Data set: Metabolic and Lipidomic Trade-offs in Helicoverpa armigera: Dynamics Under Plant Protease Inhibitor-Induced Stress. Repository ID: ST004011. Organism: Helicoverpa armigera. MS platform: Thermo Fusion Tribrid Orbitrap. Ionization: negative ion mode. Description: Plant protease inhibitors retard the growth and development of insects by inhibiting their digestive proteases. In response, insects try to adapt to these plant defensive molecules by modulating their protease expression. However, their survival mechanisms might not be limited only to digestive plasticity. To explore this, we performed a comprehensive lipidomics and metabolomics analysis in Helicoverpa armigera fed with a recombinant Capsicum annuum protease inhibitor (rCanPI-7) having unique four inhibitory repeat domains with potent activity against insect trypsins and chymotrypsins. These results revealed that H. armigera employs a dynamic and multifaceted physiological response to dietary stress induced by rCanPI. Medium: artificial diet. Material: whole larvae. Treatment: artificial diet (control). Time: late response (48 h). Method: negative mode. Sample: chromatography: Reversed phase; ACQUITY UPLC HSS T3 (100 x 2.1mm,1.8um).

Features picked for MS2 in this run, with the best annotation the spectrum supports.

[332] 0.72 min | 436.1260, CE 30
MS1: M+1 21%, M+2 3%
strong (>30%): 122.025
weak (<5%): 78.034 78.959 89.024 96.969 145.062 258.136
Unassigned.

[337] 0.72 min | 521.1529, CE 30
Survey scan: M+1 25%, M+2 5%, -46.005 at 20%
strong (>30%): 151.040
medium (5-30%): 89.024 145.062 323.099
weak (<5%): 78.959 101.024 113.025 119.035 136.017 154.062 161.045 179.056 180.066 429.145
The ion is C21H29O15-.
Peaks: m/z 323.099 C12H19O10- loss of C9H10O5; m/z 151.040 C8H7O3-; m/z 101.024 C4H5O3-; m/z 89.024 C3H5O3-

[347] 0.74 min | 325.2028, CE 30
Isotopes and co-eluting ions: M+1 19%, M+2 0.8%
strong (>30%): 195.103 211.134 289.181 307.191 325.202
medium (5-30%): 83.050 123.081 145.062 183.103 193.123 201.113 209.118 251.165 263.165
The ion is C18H29O5-.
Peaks: m/z 325.202 C18H29O5- (precursor); m/z 307.191 C18H27O4- loss of H2O; m/z 289.181 C18H25O3- loss of 2 H2O; m/z 263.165 C16H23O3- loss of C2H6O2; m/z 251.165 C15H23O3- loss of C3H6O2; m/z 211.134 C12H19O3- loss of C6H10O2; m/z 209.118 C12H17O3- loss of C6H12O2; m/z 201.113 C10H17O4- loss of C8H12O; m/z 195.103 C11H15O3- loss of C7H14O2; m/z 193.123 C12H17O2- loss of C6H12O3; m/z 183.103 C10H15O3- loss of C8H14O2; m/z 123.081 C8H11O-; m/z 83.050 C5H7O-

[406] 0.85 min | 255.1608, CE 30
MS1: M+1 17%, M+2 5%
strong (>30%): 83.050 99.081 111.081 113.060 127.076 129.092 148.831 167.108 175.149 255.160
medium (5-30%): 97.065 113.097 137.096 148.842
Likely formula C14H24O4 ([M-H]-, ion C14H23O4-).
Peaks: m/z 255.160 C14H23O4- (precursor); m/z 175.149 C13H19- loss of CH4O4; m/z 167.108 C10H15O2- loss of C4H8O2; m/z 137.096 C9H13O- loss of C5H10O3; m/z 129.092 C7H13O2- loss of C7H10O2; m/z 127.076 C7H11O2- loss of C7H12O2; m/z 113.097 C7H13O- loss of C7H10O3; m/z 113.060 C6H9O2- loss of C8H14O2; m/z 111.081 C7H11O- loss of C7H12O3; m/z 99.081 C6H11O- loss of C8H12O3; m/z 97.065 C6H9O- loss of C8H14O3; m/z 83.050 C5H7O- loss of C9H16O3

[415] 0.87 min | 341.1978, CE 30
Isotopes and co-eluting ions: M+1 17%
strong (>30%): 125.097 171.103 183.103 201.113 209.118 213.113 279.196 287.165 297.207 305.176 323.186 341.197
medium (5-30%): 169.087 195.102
Likely formula C18H30O6 ([M-H]-, ion C18H29O6-).
Peaks: m/z 341.197 C18H29O6- (precursor); m/z 323.186 C18H27O5- loss of H2O; m/z 305.176 C18H25O4- loss of 2 H2O; m/z 297.207 C17H29O4- loss of CO2; m/z 287.165 C18H23O3- loss of 3 H2O; m/z 279.196 C17H27O3- loss of CH2O3; m/z 213.113 C11H17O4- loss of C7H12O2; m/z 209.118 C12H17O3- loss of C6H12O3; m/z 201.113 C10H17O4- loss of C8H12O2; m/z 195.102 C11H15O3- loss of C7H14O3; m/z 183.103 C10H15O3- loss of C8H14O3; m/z 171.103 C9H15O3- loss of C9H14O3; m/z 169.087 C9H13O3- loss of C9H16O3; m/z 125.097 C8H13O-

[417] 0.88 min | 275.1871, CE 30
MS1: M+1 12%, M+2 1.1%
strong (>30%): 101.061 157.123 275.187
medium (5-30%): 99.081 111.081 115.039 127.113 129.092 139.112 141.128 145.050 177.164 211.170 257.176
The ion is C14H27O5-.
Peaks: m/z 275.187 C14H27O5- (precursor); m/z 257.176 C14H25O4- loss of H2O; m/z 211.170 C13H23O2- loss of CH2O2 + H2O; m/z 177.164 C13H21- loss of CH6O5; m/z 157.123 C9H17O2- loss of C5H10O3; m/z 145.050 C6H9O4- loss of C8H18O; m/z 141.128 C9H17O- loss of C5H10O4; m/z 139.112 C9H15O- loss of C5H12O4; m/z 129.092 C7H13O2- loss of C7H14O3; m/z 127.113 C8H15O- loss of C6H12O4; m/z 115.039 C5H7O3- loss of C9H20O2; m/z 111.081 C7H11O- loss of C7H16O4; m/z 101.061 C5H9O2- loss of C9H18O3; m/z 99.081 C6H11O- loss of C8H16O4

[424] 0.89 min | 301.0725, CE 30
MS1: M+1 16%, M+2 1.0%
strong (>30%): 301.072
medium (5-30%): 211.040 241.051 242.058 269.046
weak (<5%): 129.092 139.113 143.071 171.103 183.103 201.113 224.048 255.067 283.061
The ion is C16H13O6-.
Peaks: m/z 301.072 C16H13O6- (precursor); m/z 283.061 C16H11O5- loss of H2O; m/z 269.046 C15H9O5- loss of CH4O; m/z 255.067 C15H11O4- loss of CH2O2; m/z 242.058 C14H10O4-•; m/z 241.051 C14H9O4- loss of C2H4O2; m/z 211.040 C13H7O3- loss of C3H6O3

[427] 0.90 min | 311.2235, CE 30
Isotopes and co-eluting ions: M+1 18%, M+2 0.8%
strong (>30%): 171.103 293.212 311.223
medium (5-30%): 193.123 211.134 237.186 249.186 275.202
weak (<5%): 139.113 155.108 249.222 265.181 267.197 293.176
The ion is C18H31O4-.
Peaks: m/z 311.223 C18H31O4- (precursor); m/z 293.212 C18H29O3- loss of H2O; m/z 275.202 C18H27O2- loss of 2 H2O; m/z 265.181 C16H25O3- loss of C2H6O; m/z 249.186 C16H25O2- loss of C2H6O2; m/z 237.186 C15H25O2- loss of C3H6O2; m/z 211.134 C12H19O3- loss of C6H12O; m/z 193.123 C12H17O2- loss of C6H14O2; m/z 171.103 C9H15O3- loss of C9H16O

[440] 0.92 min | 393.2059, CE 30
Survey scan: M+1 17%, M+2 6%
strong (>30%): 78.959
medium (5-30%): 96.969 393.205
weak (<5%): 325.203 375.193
Likely formula C18H35O7P ([M-H]-, ion C18H34O7P-).
Peaks: m/z 393.205 C18H34O7P- (precursor); m/z 96.969 H2O4P-; m/z 78.959 O3P-

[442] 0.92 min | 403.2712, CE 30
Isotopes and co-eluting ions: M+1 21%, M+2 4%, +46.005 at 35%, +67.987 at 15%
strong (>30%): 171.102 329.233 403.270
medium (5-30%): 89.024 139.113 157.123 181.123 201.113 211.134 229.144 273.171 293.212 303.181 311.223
The ion is C21H39O7-. Likely class: Fatty Acyls.
Peaks: m/z 403.270 C21H39O7- (precursor); m/z 329.233 C18H33O5- loss of C3H6O2; m/z 311.223 C18H31O4- loss of C3H8O3; m/z 303.181 C15H27O6- loss of C6H12O; m/z 293.212 C18H29O3- loss of C3H10O4; m/z 273.171 C14H25O5- loss of C7H14O2; m/z 229.144 C12H21O4- loss of C9H18O3; m/z 211.134 C12H19O3- loss of C9H20O4; m/z 201.113 C10H17O4-; m/z 181.123 C11H17O2-; m/z 171.102 C9H15O3-; m/z 157.123 C9H17O2-; m/z 139.113 C9H15O-; m/z 89.024 C3H5O3-

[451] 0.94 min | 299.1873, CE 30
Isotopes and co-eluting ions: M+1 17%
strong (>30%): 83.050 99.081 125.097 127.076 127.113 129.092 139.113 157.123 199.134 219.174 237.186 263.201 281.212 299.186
The ion is C16H27O5-.
Peaks: m/z 299.186 C16H27O5- (precursor); m/z 237.186 C15H25O2- loss of CH2O3; m/z 219.174 C15H23O- loss of CH4O4; m/z 199.134 C11H19O3- loss of C5H8O2; m/z 157.123 C9H17O2- loss of C7H10O3; m/z 139.113 C9H15O- loss of C7H12O4; m/z 129.092 C7H13O2- loss of C9H14O3; m/z 127.113 C8H15O- loss of C8H12O4; m/z 127.076 C7H11O2- loss of C9H16O3; m/z 125.097 C8H13O- loss of C8H14O4; m/z 99.081 C6H11O-; m/z 83.050 C5H7O-

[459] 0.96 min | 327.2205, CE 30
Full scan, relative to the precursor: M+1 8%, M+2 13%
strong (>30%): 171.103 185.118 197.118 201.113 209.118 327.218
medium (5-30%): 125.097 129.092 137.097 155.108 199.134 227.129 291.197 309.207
Likely formula C18H32O5 ([M-H]-, ion C18H31O5-).
Peaks: m/z 327.218 C18H31O5- (precursor); m/z 309.207 C18H29O4- loss of H2O; m/z 291.197 C18H27O3- loss of 2 H2O; m/z 227.129 C12H19O4- loss of C6H12O; m/z 209.118 C12H17O3- loss of C6H14O2; m/z 201.113 C10H17O4- loss of C8H14O; m/z 199.134 C11H19O3- loss of C7H12O2; m/z 197.118 C11H17O3- loss of C7H14O2; m/z 185.118 C10H17O3- loss of C8H14O2; m/z 171.103 C9H15O3- loss of C9H16O2; m/z 155.108 C9H15O2- loss of C9H16O3; m/z 137.097 C9H13O- loss of C9H18O4; m/z 129.092 C7H13O2- loss of C11H18O3; m/z 125.097 C8H13O-

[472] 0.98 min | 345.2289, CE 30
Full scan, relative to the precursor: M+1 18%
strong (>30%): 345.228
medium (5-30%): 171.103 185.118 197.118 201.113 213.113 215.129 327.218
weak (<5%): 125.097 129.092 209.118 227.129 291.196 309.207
Likely formula C18H34O6 ([M-H]-, ion C18H33O6-). Likely class: Fatty Acyls.
Ranked candidates for C18H34O6 [M-H]-: CCCCCC(O)C(O)C1OC1C(O)CCCCCCCC(=O)O, p=11%; not listed, p=89%
Peaks: m/z 345.228 C18H33O6- (precursor); m/z 327.218 C18H31O5- loss of H2O; m/z 309.207 C18H29O4- loss of 2 H2O; m/z 291.196 C18H27O3- loss of 3 H2O; m/z 227.129 C12H19O4- loss of C6H14O2; m/z 215.129 C11H19O4- loss of C7H14O2; m/z 213.113 C11H17O4- loss of C7H16O2; m/z 201.113 C10H17O4- loss of C8H16O2; m/z 197.118 C11H17O3- loss of C7H16O3; m/z 185.118 C10H17O3- loss of C8H16O3; m/z 171.103 C9H15O3- loss of C9H18O3; m/z 129.092 C7H13O2-; m/z 125.097 C8H13O-

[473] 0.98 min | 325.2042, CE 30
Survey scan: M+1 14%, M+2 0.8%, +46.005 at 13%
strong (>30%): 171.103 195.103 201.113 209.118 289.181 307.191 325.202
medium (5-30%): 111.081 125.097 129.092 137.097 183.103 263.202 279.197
The ion is C18H29O5-.
Peaks: m/z 325.202 C18H29O5- (precursor); m/z 307.191 C18H27O4- loss of H2O; m/z 289.181 C18H25O3- loss of 2 H2O; m/z 279.197 C17H27O3- loss of CH2O2; m/z 263.202 C17H27O2- loss of CH2O3; m/z 209.118 C12H17O3- loss of C6H12O2; m/z 201.113 C10H17O4- loss of C8H12O; m/z 195.103 C11H15O3- loss of C7H14O2; m/z 183.103 C10H15O3- loss of C8H14O2; m/z 171.103 C9H15O3- loss of C9H14O2; m/z 137.097 C9H13O- loss of C9H16O4; m/z 129.092 C7H13O2- loss of C11H16O3; m/z 125.097 C8H13O-; m/z 111.081 C7H11O-

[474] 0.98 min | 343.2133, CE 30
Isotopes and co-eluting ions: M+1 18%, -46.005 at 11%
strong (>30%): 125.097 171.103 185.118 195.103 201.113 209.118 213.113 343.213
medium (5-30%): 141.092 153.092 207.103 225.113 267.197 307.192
The ion is C18H31O6-. Likely class: Fatty Acyls.
Peaks: m/z 343.213 C18H31O6- (precursor); m/z 307.192 C18H27O4- loss of 2 H2O; m/z 267.197 C16H27O3- loss of C2H4O3; m/z 225.113 C12H17O4- loss of C6H14O2; m/z 213.113 C11H17O4- loss of C7H14O2; m/z 209.118 C12H17O3- loss of C6H14O3; m/z 201.113 C10H17O4- loss of C8H14O2; m/z 195.103 C11H15O3- loss of C7H16O3; m/z 185.118 C10H17O3- loss of C8H14O3; m/z 171.103 C9H15O3- loss of C9H16O3; m/z 153.092 C9H13O2- loss of C9H18O4; m/z 141.092 C8H13O2-; m/z 125.097 C8H13O-

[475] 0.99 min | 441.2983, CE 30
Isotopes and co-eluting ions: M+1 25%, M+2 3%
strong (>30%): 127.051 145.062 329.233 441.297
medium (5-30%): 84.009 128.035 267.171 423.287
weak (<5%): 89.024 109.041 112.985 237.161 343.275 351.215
Likely formula C23H42N2O6 ([M-H]-, ion C23H41N2O6-).
Peaks: m/z 441.297 C23H41N2O6- (precursor); m/z 423.287 C23H39N2O5- loss of H2O; m/z 351.215 C20H31O5- loss of C3H10N2O; m/z 343.275 C22H35N2O- loss of CH6O5; m/z 329.233 C18H33O5- loss of C5H8N2O; m/z 267.171 C14H23N2O3- loss of C9H18O3; m/z 145.062 C5H9N2O3-; m/z 128.035 C5H6NO3-; m/z 127.051 C5H7N2O2-; m/z 109.041 C5H5N2O-; m/z 89.024 C3H5O3-; m/z 84.009 C3H2NO2-

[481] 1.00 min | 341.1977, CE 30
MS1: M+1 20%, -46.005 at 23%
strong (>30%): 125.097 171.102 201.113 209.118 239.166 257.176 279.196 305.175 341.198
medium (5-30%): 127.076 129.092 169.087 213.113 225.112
The ion is C18H29O6-.
Peaks: m/z 341.198 C18H29O6- (precursor); m/z 305.175 C18H25O4- loss of 2 H2O; m/z 279.196 C17H27O3- loss of CH2O3; m/z 257.176 C14H25O4- loss of C4H4O2; m/z 239.166 C14H23O3- loss of C4H6O3; m/z 225.112 C12H17O4- loss of C6H12O2; m/z 213.113 C11H17O4- loss of C7H12O2; m/z 209.118 C12H17O3- loss of C6H12O3; m/z 201.113 C10H17O4- loss of C8H12O2; m/z 171.102 C9H15O3- loss of C9H14O3; m/z 169.087 C9H13O3- loss of C9H16O3; m/z 129.092 C7H13O2-; m/z 127.076 C7H11O2-; m/z 125.097 C8H13O-

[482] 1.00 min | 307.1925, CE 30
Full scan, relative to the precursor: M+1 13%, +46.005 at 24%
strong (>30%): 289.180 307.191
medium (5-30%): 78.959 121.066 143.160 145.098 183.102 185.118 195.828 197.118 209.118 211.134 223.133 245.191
The ion is C18H27O4-.
Peaks: m/z 307.191 C18H27O4- (precursor); m/z 289.180 C18H25O3- loss of H2O; m/z 245.191 C17H25O- loss of CH2O3; m/z 223.133 C13H19O3- loss of C5H8O; m/z 211.134 C12H19O3- loss of C6H8O; m/z 209.118 C12H17O3- loss of C6H10O; m/z 197.118 C11H17O3- loss of C7H10O; m/z 185.118 C10H17O3- loss of C8H10O; m/z 183.102 C10H15O3- loss of C8H12O; m/z 121.066 C8H9O- loss of C10H18O3

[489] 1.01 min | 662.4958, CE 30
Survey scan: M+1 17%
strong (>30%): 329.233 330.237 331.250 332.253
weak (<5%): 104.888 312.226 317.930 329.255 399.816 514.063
Not annotated.

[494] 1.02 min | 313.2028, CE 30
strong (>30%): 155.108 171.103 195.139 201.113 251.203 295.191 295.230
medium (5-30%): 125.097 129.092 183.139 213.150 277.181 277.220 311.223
Likely formula C17H30O5 ([M-H]-, ion C17H29O5-).
Peaks: m/z 295.191 C17H27O4- loss of H2O; m/z 277.181 C17H25O3- loss of 2 H2O; m/z 251.203 C16H27O2- loss of CH2O3; m/z 213.150 C12H21O3- loss of C5H8O2; m/z 201.113 C10H17O4- loss of C7H12O; m/z 195.139 C12H19O2- loss of C5H10O3; m/z 183.139 C11H19O2- loss of C6H10O3; m/z 171.103 C9H15O3- loss of C8H14O2; m/z 155.108 C9H15O2- loss of C8H14O3; m/z 129.092 C7H13O2- loss of C10H16O3; m/z 125.097 C8H13O- loss of C9H16O4

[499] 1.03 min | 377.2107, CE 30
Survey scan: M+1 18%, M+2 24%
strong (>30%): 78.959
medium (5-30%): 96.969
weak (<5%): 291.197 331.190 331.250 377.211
Likely formula C18H35O6P ([M-H]-, ion C18H34O6P-).
Ranked candidates for C18H35O6P [M-H]-: 12-phosphonooxy-(9E)-octadecenoate, CCCCCCC(CC=CCCCCCCCC(=O)O)OP(=O)(O)O, p=10%; phosphono (Z,12R)-12-hydroxyoctadec-9-enoate, CCCCCCC(O)CC=CCCCCCCCC(=O)OP(=O)(O)O, p=9%; not listed, p=81%
Peaks: m/z 377.211 C18H34O6P- (precursor); m/z 96.969 H2O4P-; m/z 78.959 O3P-

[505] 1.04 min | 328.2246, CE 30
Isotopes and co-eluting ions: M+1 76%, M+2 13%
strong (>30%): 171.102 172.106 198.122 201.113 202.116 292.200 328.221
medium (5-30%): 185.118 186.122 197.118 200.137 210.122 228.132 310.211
No annotation.

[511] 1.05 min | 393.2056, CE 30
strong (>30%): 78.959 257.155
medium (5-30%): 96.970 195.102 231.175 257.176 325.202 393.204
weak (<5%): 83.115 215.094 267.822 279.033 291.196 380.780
The ion is C18H34O7P-.
Peaks: m/z 393.204 C18H34O7P- (precursor); m/z 291.196 C18H27O3- loss of H7O4P; m/z 257.176 C14H25O4- loss of C4H9O3P; m/z 257.155 C17H21O2- loss of CH13O5P; m/z 231.175 C16H23O- loss of C2H11O6P; m/z 195.102 C11H15O3- loss of C7H19O4P; m/z 96.970 H2O4P-; m/z 78.959 O3P-

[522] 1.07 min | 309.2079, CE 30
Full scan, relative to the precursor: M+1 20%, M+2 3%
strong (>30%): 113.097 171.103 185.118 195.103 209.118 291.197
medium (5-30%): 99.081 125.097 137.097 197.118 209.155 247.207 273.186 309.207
The ion is C18H29O4-.
Peaks: m/z 309.207 C18H29O4- (precursor); m/z 291.197 C18H27O3- loss of H2O; m/z 273.186 C18H25O2- loss of 2 H2O; m/z 247.207 C17H27O- loss of CH2O3; m/z 209.155 C13H21O2- loss of C5H8O2; m/z 209.118 C12H17O3- loss of C6H12O; m/z 197.118 C11H17O3- loss of C7H12O; m/z 195.103 C11H15O3- loss of C7H14O; m/z 185.118 C10H17O3- loss of C8H12O; m/z 171.103 C9H15O3- loss of C9H14O; m/z 137.097 C9H13O- loss of C9H16O3; m/z 125.097 C8H13O- loss of C10H16O3; m/z 113.097 C7H13O- loss of C11H16O3; m/z 99.081 C6H11O-

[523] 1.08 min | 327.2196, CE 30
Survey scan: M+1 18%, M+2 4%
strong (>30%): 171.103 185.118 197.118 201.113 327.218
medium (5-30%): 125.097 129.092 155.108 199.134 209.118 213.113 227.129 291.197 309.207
The ion is C18H31O5-.
Peaks: m/z 327.218 C18H31O5- (precursor); m/z 309.207 C18H29O4- loss of H2O; m/z 291.197 C18H27O3- loss of 2 H2O; m/z 227.129 C12H19O4- loss of C6H12O; m/z 213.113 C11H17O4- loss of C7H14O; m/z 209.118 C12H17O3- loss of C6H14O2; m/z 201.113 C10H17O4- loss of C8H14O; m/z 199.134 C11H19O3- loss of C7H12O2; m/z 197.118 C11H17O3- loss of C7H14O2; m/z 185.118 C10H17O3- loss of C8H14O2; m/z 171.103 C9H15O3- loss of C9H16O2; m/z 155.108 C9H15O2- loss of C9H16O3; m/z 129.092 C7H13O2- loss of C11H18O3; m/z 125.097 C8H13O-

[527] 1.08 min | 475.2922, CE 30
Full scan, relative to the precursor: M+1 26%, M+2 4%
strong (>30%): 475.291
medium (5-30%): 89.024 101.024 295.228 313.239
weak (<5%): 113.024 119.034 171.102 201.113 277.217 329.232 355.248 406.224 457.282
The ion is C24H43O9-. Likely class: Fatty Acyls.
Peaks: m/z 475.291 C24H43O9- (precursor); m/z 457.282 C24H41O8- loss of H2O; m/z 355.248 C20H35O5- loss of C4H8O4; m/z 329.232 C18H33O5- loss of C6H10O4; m/z 313.239 C18H33O4- loss of C6H10O5; m/z 295.228 C18H31O3- loss of C6H12O6; m/z 277.217 C18H29O2- loss of C6H14O7; m/z 201.113 C10H17O4-; m/z 171.102 C9H15O3-; m/z 119.034 C4H7O4-; m/z 113.024 C5H5O3-; m/z 101.024 C4H5O3-; m/z 89.024 C3H5O3-

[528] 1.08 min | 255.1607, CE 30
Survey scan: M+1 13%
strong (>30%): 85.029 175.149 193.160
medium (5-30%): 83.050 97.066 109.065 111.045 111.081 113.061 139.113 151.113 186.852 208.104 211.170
Likely formula C14H24O4 ([M-H]-, ion C14H23O4-).
Ranked candidates for C14H24O4 [M-H]-: Pseudonocardide E, CCCCCCC(O)C=CC(O)C1CCC(=O)O1, p=12%; CC=C1CC(CC)(CCCC)OOC1CC(=O)O, p=6%; not listed, p=82%
Peaks: m/z 211.170 C13H23O2- loss of CO2; m/z 193.160 C13H21O- loss of CH2O3; m/z 175.149 C13H19- loss of CH4O4; m/z 151.113 C10H15O- loss of C4H8O3; m/z 139.113 C9H15O- loss of C5H8O3; m/z 113.061 C6H9O2- loss of C8H14O2; m/z 111.081 C7H11O- loss of C7H12O3; m/z 111.045 C6H7O2- loss of C8H16O2; m/z 109.065 C7H9O- loss of C7H14O3; m/z 97.066 C6H9O- loss of C8H14O3; m/z 85.029 C4H5O2- loss of C10H18O2; m/z 83.050 C5H7O- loss of C9H16O3

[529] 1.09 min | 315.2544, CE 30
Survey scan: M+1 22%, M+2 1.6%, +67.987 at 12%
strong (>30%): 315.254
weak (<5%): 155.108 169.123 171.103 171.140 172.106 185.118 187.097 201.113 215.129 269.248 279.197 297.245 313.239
The ion is C18H35O4-.
Peaks: m/z 315.254 C18H35O4- (precursor); m/z 297.245 C18H33O3- loss of H2O; m/z 269.248 C17H33O2- loss of CH2O2; m/z 215.129 C11H19O4- loss of C7H16; m/z 201.113 C10H17O4- loss of C8H18; m/z 187.097 C9H15O4- loss of C9H20; m/z 185.118 C10H17O3- loss of C8H18O; m/z 171.140 C10H19O2- loss of C8H16O2; m/z 171.103 C9H15O3- loss of C9H20O; m/z 169.123 C10H17O2- loss of C8H18O2; m/z 155.108 C9H15O2- loss of C9H20O2

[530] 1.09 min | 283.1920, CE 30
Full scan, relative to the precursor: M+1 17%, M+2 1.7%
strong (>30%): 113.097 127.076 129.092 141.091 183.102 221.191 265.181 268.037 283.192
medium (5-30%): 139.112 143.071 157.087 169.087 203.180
Likely formula C16H28O4 ([M-H]-, ion C16H27O4-).
Peaks: m/z 283.192 C16H27O4- (precursor); m/z 265.181 C16H25O3- loss of H2O; m/z 221.191 C15H25O- loss of CH2O3; m/z 203.180 C15H23- loss of CH4O4; m/z 183.102 C10H15O3- loss of C6H12O; m/z 169.087 C9H13O3- loss of C7H14O; m/z 157.087 C8H13O3- loss of C8H14O; m/z 143.071 C7H11O3- loss of C9H16O; m/z 141.091 C8H13O2- loss of C8H14O2; m/z 139.112 C9H15O- loss of C7H12O3; m/z 129.092 C7H13O2- loss of C9H14O2; m/z 127.076 C7H11O2- loss of C9H16O2; m/z 113.097 C7H13O- loss of C9H14O3

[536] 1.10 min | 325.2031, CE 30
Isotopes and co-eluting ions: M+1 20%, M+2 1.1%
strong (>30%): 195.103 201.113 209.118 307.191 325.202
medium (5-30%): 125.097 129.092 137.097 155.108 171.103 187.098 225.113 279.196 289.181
The ion is C18H29O5-.
Peaks: m/z 325.202 C18H29O5- (precursor); m/z 307.191 C18H27O4- loss of H2O; m/z 289.181 C18H25O3- loss of 2 H2O; m/z 279.196 C17H27O3- loss of CH2O2; m/z 225.113 C12H17O4- loss of C6H12O; m/z 209.118 C12H17O3- loss of C6H12O2; m/z 201.113 C10H17O4- loss of C8H12O; m/z 195.103 C11H15O3- loss of C7H14O2; m/z 187.098 C9H15O4- loss of C9H14O; m/z 171.103 C9H15O3- loss of C9H14O2; m/z 155.108 C9H15O2- loss of C9H14O3; m/z 137.097 C9H13O- loss of C9H16O4; m/z 129.092 C7H13O2- loss of C11H16O3; m/z 125.097 C8H13O-

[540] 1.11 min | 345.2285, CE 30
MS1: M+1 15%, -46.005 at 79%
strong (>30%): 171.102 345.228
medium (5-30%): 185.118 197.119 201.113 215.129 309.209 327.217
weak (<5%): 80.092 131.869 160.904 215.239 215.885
The ion is C18H33O6-. Likely class: Fatty Acyls.
Peaks: m/z 345.228 C18H33O6- (precursor); m/z 327.217 C18H31O5- loss of H2O; m/z 309.209 C18H29O4- loss of 2 H2O; m/z 215.239 C14H31O- loss of C4H2O5; m/z 215.129 C11H19O4- loss of C7H14O2; m/z 201.113 C10H17O4- loss of C8H16O2; m/z 197.119 C11H17O3- loss of C7H16O3; m/z 185.118 C10H17O3- loss of C8H16O3; m/z 171.102 C9H15O3- loss of C9H18O3

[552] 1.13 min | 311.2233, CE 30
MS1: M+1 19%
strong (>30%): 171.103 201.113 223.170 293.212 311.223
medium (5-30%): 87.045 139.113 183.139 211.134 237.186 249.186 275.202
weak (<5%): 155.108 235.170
The ion is C18H31O4-. Likely class: Fatty Acyls.
Peaks: m/z 311.223 C18H31O4- (precursor); m/z 293.212 C18H29O3- loss of H2O; m/z 275.202 C18H27O2- loss of 2 H2O; m/z 249.186 C16H25O2- loss of C2H6O2; m/z 237.186 C15H25O2- loss of C3H6O2; m/z 235.170 C15H23O2- loss of C3H8O2; m/z 223.170 C14H23O2- loss of C4H8O2; m/z 211.134 C12H19O3- loss of C6H12O; m/z 201.113 C10H17O4- loss of C8H14; m/z 183.139 C11H19O2- loss of C7H12O2; m/z 171.103 C9H15O3- loss of C9H16O; m/z 155.108 C9H15O2- loss of C9H16O2; m/z 139.113 C9H15O- loss of C9H16O3; m/z 87.045 C4H7O2-

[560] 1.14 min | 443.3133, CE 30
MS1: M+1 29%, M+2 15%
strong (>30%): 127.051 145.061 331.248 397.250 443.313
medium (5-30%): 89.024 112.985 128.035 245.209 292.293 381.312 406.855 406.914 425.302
Likely formula C23H44N2O6 ([M-H]-, ion C23H43N2O6-). Likely class: Carboxylic acids and derivatives.
Ranked candidates for C23H44N2O6 [M-H]-: CCCCCCCCC(O)C(O)CCCCCCCC(=O)NC(CCC(N)=O)C(=O)O (in silico), p=15%; CCCCCCCC(O)C(O)CCCCCCCCC(=O)NC(CCC(N)=O)C(=O)O (in silico), p=4%; NC(=O)CCC(NC(=O)CCCCCCCCC(O)CCCCCCCCO)C(=O)O (in silico), p=3%; not listed, p=78%
Peaks: m/z 443.313 C23H43N2O6- (precursor); m/z 425.302 C23H41N2O5- loss of H2O; m/z 381.312 C22H41N2O3- loss of CH2O3; m/z 331.248 C18H35O5- loss of C5H8N2O; m/z 145.061 C5H9N2O3-; m/z 128.035 C5H6NO3-; m/z 127.051 C5H7N2O2-; m/z 89.024 C3H5O3-
